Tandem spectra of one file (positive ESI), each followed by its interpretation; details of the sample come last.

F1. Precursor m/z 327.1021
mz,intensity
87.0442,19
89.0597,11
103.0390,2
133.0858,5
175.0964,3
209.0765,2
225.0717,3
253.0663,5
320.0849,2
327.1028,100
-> Best formula C19H15FO4 as [M+H]+; not identified further. RT 1.2 min.
Annotated peaks: 87.0442 C4H7O2+; 103.0390 C4H7O3+; 209.0765 C15H10F+; 225.0717 C15H10FO+; 253.0663 C16H10FO2+; 327.1028 C19H16FO4+ (precursor)

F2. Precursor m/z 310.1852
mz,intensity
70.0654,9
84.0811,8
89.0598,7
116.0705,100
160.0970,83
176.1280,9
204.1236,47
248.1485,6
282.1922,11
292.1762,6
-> C13H28NO7+; most likely C13H27NO7 as [M+H]+. No structure assigned. RT 1.2 min.
Candidates for C13H27NO7 [M+H]+, with the chance of each: O=CN(CCOCCOCCO)CCOCCOCCO (in silico), p=0.16; CNC(=O)COCCOCCOCCOCCOCCO, p=0.05; none of these, p=0.79
Annotated peaks: 70.0654 C4H8N+; 84.0811 C5H10N+; 89.0598 C4H9O2+; 116.0705 C5H10NO2+; 160.0970 C7H14NO3+; 176.1280 C8H18NO3+; 204.1236 C9H18NO4+; 248.1485 C11H22NO5+; 282.1922 C12H28NO6+; 292.1762 C13H26NO6+

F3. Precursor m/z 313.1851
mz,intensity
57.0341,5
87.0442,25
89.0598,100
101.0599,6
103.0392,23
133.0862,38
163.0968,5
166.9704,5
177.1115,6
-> C13H29O8+; most likely C13H28O8 as [M+H]+. No structure assigned. RT 1.3 min.
Annotated peaks: 57.0341 C3H5O+; 87.0442 C4H7O2+; 89.0598 C4H9O2+; 101.0599 C5H9O2+; 103.0392 C4H7O3+; 163.0968 C7H15O4+

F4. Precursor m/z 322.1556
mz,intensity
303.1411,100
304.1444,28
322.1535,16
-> Unassigned. RT 1.5 min.

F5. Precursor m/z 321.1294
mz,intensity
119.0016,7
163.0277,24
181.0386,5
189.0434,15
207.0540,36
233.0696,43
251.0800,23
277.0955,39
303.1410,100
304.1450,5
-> Unknown. RT 1.6 min.

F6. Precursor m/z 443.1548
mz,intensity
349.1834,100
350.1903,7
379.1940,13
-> No annotation. RT 1.8 min.

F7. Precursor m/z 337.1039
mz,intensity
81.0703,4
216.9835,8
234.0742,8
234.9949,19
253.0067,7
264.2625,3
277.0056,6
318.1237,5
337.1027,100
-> No annotation. RT 1.9 min.

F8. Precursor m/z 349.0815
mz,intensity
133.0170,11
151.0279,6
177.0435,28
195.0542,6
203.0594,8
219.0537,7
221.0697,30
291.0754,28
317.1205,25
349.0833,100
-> No annotation. RT 1.9 min.

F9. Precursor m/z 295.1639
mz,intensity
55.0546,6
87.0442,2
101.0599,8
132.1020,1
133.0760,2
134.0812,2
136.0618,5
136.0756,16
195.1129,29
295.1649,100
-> The ion is C15H23N2O4+. RT 2.0 min.
Annotated peaks: 55.0546 C4H7+; 87.0442 C4H7O2+; 101.0599 C5H9O2+; 132.1020 C6H14NO2+; 134.0812 C5H12NO3+; 136.0756 C8H10NO+; 195.1129 C10H15N2O2+; 295.1649 C15H23N2O4+ (precursor)

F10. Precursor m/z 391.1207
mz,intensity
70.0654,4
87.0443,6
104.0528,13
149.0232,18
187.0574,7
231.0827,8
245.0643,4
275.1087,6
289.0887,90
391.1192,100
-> No confident match or formula. RT 2.1 min.

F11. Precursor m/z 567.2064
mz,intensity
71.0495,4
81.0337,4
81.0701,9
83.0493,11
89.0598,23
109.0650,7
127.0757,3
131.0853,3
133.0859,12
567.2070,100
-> The ion is best explained as C27H35O13+. RT 2.3 min.
Annotated peaks: 71.0495 C4H7O+; 81.0337 C5H5O+; 81.0701 C6H9+; 83.0493 C5H7O+; 89.0598 C4H9O2+; 109.0650 C7H9O+; 127.0757 C7H11O2+; 567.2070 C27H35O13+ (precursor)

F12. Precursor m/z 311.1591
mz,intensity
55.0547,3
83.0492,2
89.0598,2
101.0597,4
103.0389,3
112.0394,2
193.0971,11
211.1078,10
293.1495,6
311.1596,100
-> Best ion formula, uncertain: C15H23N2O5+. RT 2.3 min.
Candidates for C15H22N2O5 [M+H]+, with the chance of each: 5-[[3-(4-carboxybutoxy)-2-pyridinyl]amino]pentanoic acid, O=C(O)CCCCNc1ncccc1OCCCCC(=O)O, p=0.31; O=C(O)CCCCN(CCCCC(=O)O)c1ncccc1O (in silico), p=0.03; none of these, p=0.66
Annotated peaks: 55.0547 C4H7+; 83.0492 C5H7O+; 89.0598 C4H9O2+; 101.0597 C5H9O2+; 103.0389 C4H7O3+; 112.0394 C5H6NO2+; 193.0971 C10H13N2O2+; 211.1078 C10H15N2O3+; 293.1495 C15H21N2O4+; 311.1596 C15H23N2O5+ (precursor)

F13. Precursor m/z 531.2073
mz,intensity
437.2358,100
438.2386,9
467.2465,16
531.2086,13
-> Unassigned. RT 2.4 min.

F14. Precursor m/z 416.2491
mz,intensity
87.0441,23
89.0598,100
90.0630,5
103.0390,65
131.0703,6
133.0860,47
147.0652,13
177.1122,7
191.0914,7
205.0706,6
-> C17H38NO10+; most likely C17H34O10 as [M+NH4]+. No structure assigned. RT 2.4 min.
Candidates for C17H34O10 [M+NH4]+, with the chance of each: COC(=O)COCCOCCOCCOCCOCCOCCOCCO, p=0.37; O=C(O)CCOCCOCCOCCOCCOCCOCCOCCO, p=0.07; none of these, p=0.56
Annotated peaks: 87.0441 C4H7O2+; 89.0598 C4H9O2+; 103.0390 C4H7O3+; 131.0703 C6H11O3+; 147.0652 C6H11O4+; 191.0914 C8H15O5+; 205.0706 C8H13O6+

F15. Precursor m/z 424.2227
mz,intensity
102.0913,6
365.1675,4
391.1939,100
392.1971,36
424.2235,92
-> No confident match or formula. RT 2.5 min.

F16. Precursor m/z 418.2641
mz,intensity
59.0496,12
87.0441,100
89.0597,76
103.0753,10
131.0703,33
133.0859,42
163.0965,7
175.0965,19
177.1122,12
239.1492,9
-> C17H40NO10+; most likely C17H36O10 as [M+NH4]+. No structure assigned. RT 2.6 min.
Annotated peaks: 59.0496 C3H7O+; 87.0441 C4H7O2+; 89.0597 C4H9O2+; 103.0753 C5H11O2+; 131.0703 C6H11O3+; 163.0965 C7H15O4+; 175.0965 C8H15O4+; 239.1492 C10H23O6+

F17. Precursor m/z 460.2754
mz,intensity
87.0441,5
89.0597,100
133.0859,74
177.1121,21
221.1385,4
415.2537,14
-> C19H42NO11+; most likely C19H38O11 as [M+NH4]+. No structure assigned. Class: Carboxylic acids and derivatives. RT 2.6 min.
Candidates for C19H38O11 [M+NH4]+, with the chance of each: O=COCCOCCOCCOCCOCCOCCOCCOCCOCCO (in silico), p=0.18; O=C(O)CCOCCOCCOCCOCCOCCOCCOCCOCCO, p=0.12; none of these, p=0.70
Annotated peaks: 87.0441 C4H7O2+; 89.0597 C4H9O2+; 415.2537 C18H39O10+

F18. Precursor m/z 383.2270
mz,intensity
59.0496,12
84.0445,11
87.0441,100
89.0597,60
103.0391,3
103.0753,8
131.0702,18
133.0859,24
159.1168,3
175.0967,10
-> C17H35O9+; most likely C17H34O9 as [M+H]+. No structure assigned. RT 2.7 min.
Candidates for C17H34O9 [M+H]+, with the chance of each: COCCOCCOCCOCCOCCOCCOCCC(=O)OC, p=0.13; 2-methoxy-1,4,7,10,13,16,19,22-octaoxacyclotetracosane, COC1COCCOCCOCCOCCOCCOCCOCCO1, p=0.06; none of these, p=0.81
Annotated peaks: 59.0496 C3H7O+; 87.0441 C4H7O2+; 89.0597 C4H9O2+; 103.0753 C5H11O2+; 131.0702 C6H11O3+; 175.0967 C8H15O4+

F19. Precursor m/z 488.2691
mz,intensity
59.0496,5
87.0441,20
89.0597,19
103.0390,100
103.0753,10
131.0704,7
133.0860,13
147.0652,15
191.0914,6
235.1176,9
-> C20H42NO12+; most likely C20H38O12 as [M+NH4]+. No structure assigned. Class: Carboxylic acids and derivatives. RT 2.7 min.
Candidates for C20H38O12 [M+NH4]+, with the chance of each: CCOC(=O)COCCOCCOCCOCCOCCOCCOCCOCC(=O)O (in silico), p=0.15; COC(=O)CCOCCOCCOCCOCCOCCOCCOCCOCC(=O)O, p=0.13; COC(=O)COCCOCCOCCOCCOCCOCCOCCOCC(=O)OC, p=0.04; CC(=O)OCCOCCOCCOCCOCCOCCOCCOCCOCC(=O)O, p=0.03; none of these, p=0.65
Annotated peaks: 59.0496 C3H7O+; 87.0441 C4H7O2+; 89.0597 C4H9O2+; 103.0390 C4H7O3+; 103.0753 C5H11O2+; 131.0704 C6H11O3+; 147.0652 C6H11O4+; 191.0914 C8H15O5+; 235.1176 C10H19O6+

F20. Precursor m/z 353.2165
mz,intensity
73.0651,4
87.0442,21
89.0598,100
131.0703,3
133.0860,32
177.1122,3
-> The ion is C16H33O8+. RT 2.7 min.
Candidates, with the chance of each: Octaethylene glycol, OCCOCCOCCOCCOCCOCCOCCOCCO as [M+H-H2O]+, p=0.40; 1,4,7,10,13,16,19,22-octaoxacyclotetracosane, C1COCCOCCOCCOCCOCCOCCOCCO1 as [M+H]+, p=0.39; none of these, p=0.21
Annotated peaks: 73.0651 C4H9O+; 87.0442 C4H7O2+; 89.0598 C4H9O2+

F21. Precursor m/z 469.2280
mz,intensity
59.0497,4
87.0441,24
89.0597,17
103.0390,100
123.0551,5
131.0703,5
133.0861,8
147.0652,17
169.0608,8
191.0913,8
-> The ion is C20H37O12+. RT 2.8 min.
Annotated peaks: 59.0497 C3H7O+; 87.0441 C4H7O2+; 89.0597 C4H9O2+; 103.0390 C4H7O3+; 131.0703 C6H11O3+; 147.0652 C6H11O4+; 191.0913 C8H15O5+

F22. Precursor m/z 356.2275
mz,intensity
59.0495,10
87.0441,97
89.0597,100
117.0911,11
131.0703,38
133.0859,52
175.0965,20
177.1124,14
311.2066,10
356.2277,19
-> C15H34NO8+; most likely C15H30O8 as [M+NH4]+. No structure assigned. RT 2.8 min.
Candidates for C15H30O8 [M+NH4]+, with the chance of each: COCCOCCOCCOCCOCCOCCC(=O)OC, p=0.40; COCCOCCOCCOCCOCCOCCOCC=O, p=0.04; none of these, p=0.56
Annotated peaks: 59.0495 C3H7O+; 87.0441 C4H7O2+; 89.0597 C4H9O2+; 117.0911 C6H13O2+; 131.0703 C6H11O3+; 175.0965 C8H15O4+; 311.2066 C14H31O7+; 356.2277 C15H34NO8+ (precursor)

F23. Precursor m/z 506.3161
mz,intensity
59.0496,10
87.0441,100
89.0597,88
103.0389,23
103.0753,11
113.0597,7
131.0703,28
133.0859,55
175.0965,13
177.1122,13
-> C21H48NO12+; most likely C21H44O12 as [M+NH4]+. No structure assigned. Class: Organooxygen compounds. RT 2.8 min.
Annotated peaks: 59.0496 C3H7O+; 87.0441 C4H7O2+; 89.0597 C4H9O2+; 103.0389 C4H7O3+; 103.0753 C5H11O2+; 113.0597 C6H9O2+; 131.0703 C6H11O3+; 175.0965 C8H15O4+

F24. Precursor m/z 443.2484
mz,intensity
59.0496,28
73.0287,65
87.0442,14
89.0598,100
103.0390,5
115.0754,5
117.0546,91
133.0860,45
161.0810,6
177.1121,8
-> C19H39O11+; most likely C19H38O11 as [M+H]+. No structure assigned. RT 2.9 min.
Candidates for C19H38O11 [M+H]+, with the chance of each: COC(=O)COCCOCCOCCOCCOCCOCCOCCOCCO, p=0.43; O=C(O)CCOCCOCCOCCOCCOCCOCCOCCOCCO, p=0.10; none of these, p=0.47
Annotated peaks: 59.0496 C3H7O+; 73.0287 C3H5O2+; 87.0442 C4H7O2+; 89.0598 C4H9O2+; 103.0390 C4H7O3+; 115.0754 C6H11O2+; 117.0546 C5H9O3+; 161.0810 C7H13O4+

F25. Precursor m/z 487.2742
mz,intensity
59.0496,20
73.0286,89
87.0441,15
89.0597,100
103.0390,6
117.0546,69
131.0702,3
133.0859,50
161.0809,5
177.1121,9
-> Best ion formula, uncertain: C21H43O12+. RT 3.1 min.
Candidates for C21H42O12 [M+H]+, with the chance of each: O=COCCOCCOCCOCCOCCOCCOCCOCCOCCOCCO (in silico), p=0.14; none of these, p=0.86
Annotated peaks: 59.0496 C3H7O+; 73.0286 C3H5O2+; 87.0441 C4H7O2+; 89.0597 C4H9O2+; 103.0390 C4H7O3+; 117.0546 C5H9O3+; 161.0809 C7H13O4+

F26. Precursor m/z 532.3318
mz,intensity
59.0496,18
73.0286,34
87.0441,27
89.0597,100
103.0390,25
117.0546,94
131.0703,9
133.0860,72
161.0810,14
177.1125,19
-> C23H50NO12+; most likely C23H46O12 as [M+NH4]+. No structure assigned. RT 3.1 min.
Candidates for C23H46O12 [M+NH4]+, with the chance of each: CCOCCOCCOCCOCCOCCOCCOCCOCCOCCOCC(=O)OC, p=0.30; CCOC(=O)CCOCCOCCOCCOCCOCCOCCOCCOCCOCCO, p=0.08; none of these, p=0.62
Annotated peaks: 59.0496 C3H7O+; 73.0286 C3H5O2+; 87.0441 C4H7O2+; 89.0597 C4H9O2+; 103.0390 C4H7O3+; 117.0546 C5H9O3+; 131.0703 C6H11O3+; 161.0810 C7H13O4+

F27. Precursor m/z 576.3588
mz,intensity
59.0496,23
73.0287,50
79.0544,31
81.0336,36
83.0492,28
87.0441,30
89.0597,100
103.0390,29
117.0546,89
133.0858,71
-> C25H54NO13+; most likely C25H50O13 as [M+NH4]+. No structure assigned. RT 3.2 min.
Candidates for C25H50O13 [M+NH4]+, with the chance of each: CCOC(=O)CCOCCOCCOCCOCCOCCOCCOCCOCCOCCOCCO, p=0.34; CCOCCOCCOCCOCCOCCOCCOCCOCCOCCOCCOCC(=O)OC, p=0.06; none of these, p=0.60
Annotated peaks: 59.0496 C3H7O+; 73.0287 C3H5O2+; 79.0544 C6H7+; 81.0336 C5H5O+; 83.0492 C5H7O+; 87.0441 C4H7O2+; 89.0597 C4H9O2+; 103.0390 C4H7O3+; 117.0546 C5H9O3+

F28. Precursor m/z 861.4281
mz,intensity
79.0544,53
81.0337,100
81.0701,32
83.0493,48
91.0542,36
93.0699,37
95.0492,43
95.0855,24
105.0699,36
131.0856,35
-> Formula only (level 4): C46H60N4O12, [M+H]+. RT 3.4 min.
Annotated peaks: 79.0544 C6H7+; 81.0337 C5H5O+; 81.0701 C6H9+; 83.0493 C5H7O+; 91.0542 C7H7+; 93.0699 C7H9+; 95.0492 C6H7O+; 95.0855 C7H11+; 105.0699 C8H9+

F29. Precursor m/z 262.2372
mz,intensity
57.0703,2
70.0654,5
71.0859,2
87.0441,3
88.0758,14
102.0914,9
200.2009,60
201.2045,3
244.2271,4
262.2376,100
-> The ion is C14H32NO3+. Class: Organonitrogen compounds. RT 3.6 min.
Annotated peaks: 70.0654 C4H8N+; 87.0441 C4H7O2+; 88.0758 C4H10NO+; 102.0914 C5H12NO+; 200.2009 C12H26NO+; 244.2271 C14H30NO2+; 262.2376 C14H32NO3+ (precursor)

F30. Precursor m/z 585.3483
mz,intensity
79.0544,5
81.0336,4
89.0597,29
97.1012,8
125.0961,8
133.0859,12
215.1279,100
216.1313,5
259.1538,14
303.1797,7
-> The ion is C27H53O13+. RT 4.1 min.
Annotated peaks: 79.0544 C6H7+; 81.0336 C5H5O+; 89.0597 C4H9O2+; 97.1012 C7H13+; 125.0961 C8H13O+; 215.1279 C11H19O4+; 259.1538 C13H23O5+; 303.1797 C15H27O6+

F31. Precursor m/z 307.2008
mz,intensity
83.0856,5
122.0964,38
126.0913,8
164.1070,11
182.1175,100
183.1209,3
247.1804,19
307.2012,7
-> Best ion formula, uncertain: C17H27N2O3+. RT 4.1 min.
Annotated peaks: 83.0856 C6H11+; 122.0964 C8H12N+; 126.0913 C7H12NO+; 164.1070 C10H14NO+; 182.1175 C10H16NO2+; 247.1804 C15H23N2O+; 307.2012 C17H27N2O3+ (precursor)

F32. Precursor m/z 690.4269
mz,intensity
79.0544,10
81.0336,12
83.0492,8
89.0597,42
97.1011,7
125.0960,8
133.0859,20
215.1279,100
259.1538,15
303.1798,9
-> C31H64NO15+; most likely C31H60O15 as [M+NH4]+. No structure assigned. RT 4.1 min.
Candidates for C31H60O15 [M+NH4]+, with the chance of each: O=C(O)CCCCCCCC(=O)OCCOCCOCCOCCOCCOCCOCCOCCOCCOCCOCCO (in silico), p=0.20; none of these, p=0.80
Annotated peaks: 79.0544 C6H7+; 81.0336 C5H5O+; 83.0492 C5H7O+; 89.0597 C4H9O2+; 97.1011 C7H13+; 125.0960 C8H13O+; 215.1279 C11H19O4+; 259.1538 C13H23O5+; 303.1798 C15H27O6+

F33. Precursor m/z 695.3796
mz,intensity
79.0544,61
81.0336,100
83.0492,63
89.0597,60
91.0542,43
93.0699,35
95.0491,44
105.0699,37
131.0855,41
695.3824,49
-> C31H60NaO15+; most likely C31H60O15 as [M+Na]+. No structure assigned. Another ion of the same compound would help confirm this. RT 4.1 min.
Annotated peaks: 79.0544 C6H7+; 81.0336 C5H5O+; 83.0492 C5H7O+; 89.0597 C4H9O2+; 91.0542 C7H7+; 93.0699 C7H9+; 95.0491 C6H7O+; 105.0699 C8H9+; 695.3824 C31H60NaO15+ (precursor)

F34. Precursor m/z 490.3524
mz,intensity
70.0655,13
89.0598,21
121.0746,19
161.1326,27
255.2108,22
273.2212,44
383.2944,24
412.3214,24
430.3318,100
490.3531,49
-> The ion is C29H48NO5+. Class: Steroids and steroid derivatives. RT 4.4 min.
Annotated peaks: 70.0655 C4H8N+; 161.1326 C12H17+; 255.2108 C19H27+; 273.2212 C19H29O+; 383.2944 C26H39O2+; 412.3214 C27H42NO2+; 430.3318 C27H44NO3+; 490.3531 C29H48NO5+ (precursor)

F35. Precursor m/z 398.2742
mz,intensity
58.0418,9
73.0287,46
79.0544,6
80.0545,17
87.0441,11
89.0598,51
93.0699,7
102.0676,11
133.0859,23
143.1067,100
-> C18H40NO8+; most likely C18H36O8 as [M+NH4]+. No structure assigned. RT 4.4 min.
Annotated peaks: 73.0287 C3H5O2+; 79.0544 C6H7+; 87.0441 C4H7O2+; 89.0598 C4H9O2+; 93.0699 C7H9+; 143.1067 C8H15O2+

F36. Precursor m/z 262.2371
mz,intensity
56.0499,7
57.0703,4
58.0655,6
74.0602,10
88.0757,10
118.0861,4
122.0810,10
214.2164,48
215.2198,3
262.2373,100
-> The ion is C14H32NO3+. RT 4.4 min.
Annotated peaks: 56.0499 C3H6N+; 57.0703 C4H9+; 58.0655 C3H8N+; 74.0602 C3H8NO+; 88.0757 C4H10NO+; 118.0861 C5H12NO2+; 122.0810 C4H12NO3+; 214.2164 C13H28NO+; 262.2373 C14H32NO3+ (precursor)

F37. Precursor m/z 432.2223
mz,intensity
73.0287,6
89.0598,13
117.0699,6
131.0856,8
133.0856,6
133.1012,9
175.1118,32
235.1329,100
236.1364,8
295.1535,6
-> C20H34NO9+; most likely C20H30O9 as [M+NH4]+. No structure assigned. Class: Carboxylic acids and derivatives. RT 4.5 min.
Annotated peaks: 73.0287 C3H5O2+; 89.0598 C4H9O2+; 117.0699 C9H9+; 175.1118 C12H15O+; 235.1329 C14H19O3+; 295.1535 C16H23O5+

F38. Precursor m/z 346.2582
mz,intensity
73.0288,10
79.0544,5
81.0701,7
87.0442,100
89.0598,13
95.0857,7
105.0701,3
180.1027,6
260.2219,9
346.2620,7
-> The ion is C18H36NO5+. RT 4.6 min.
Annotated peaks: 73.0288 C3H5O2+; 79.0544 C6H7+; 81.0701 C6H9+; 87.0442 C4H7O2+; 95.0857 C7H11+; 180.1027 C10H14NO2+; 260.2219 C14H30NO3+; 346.2620 C18H36NO5+ (precursor)

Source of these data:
Organism: Homo sapiens
Acquired on: Q Exactive
Study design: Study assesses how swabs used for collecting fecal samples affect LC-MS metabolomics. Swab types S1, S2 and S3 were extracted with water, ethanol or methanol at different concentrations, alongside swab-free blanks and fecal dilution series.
Sample: extract: 90% methanol; material: feces; method: C18 RP-UHPLC Q Exactive positive; swab type: S1
Study: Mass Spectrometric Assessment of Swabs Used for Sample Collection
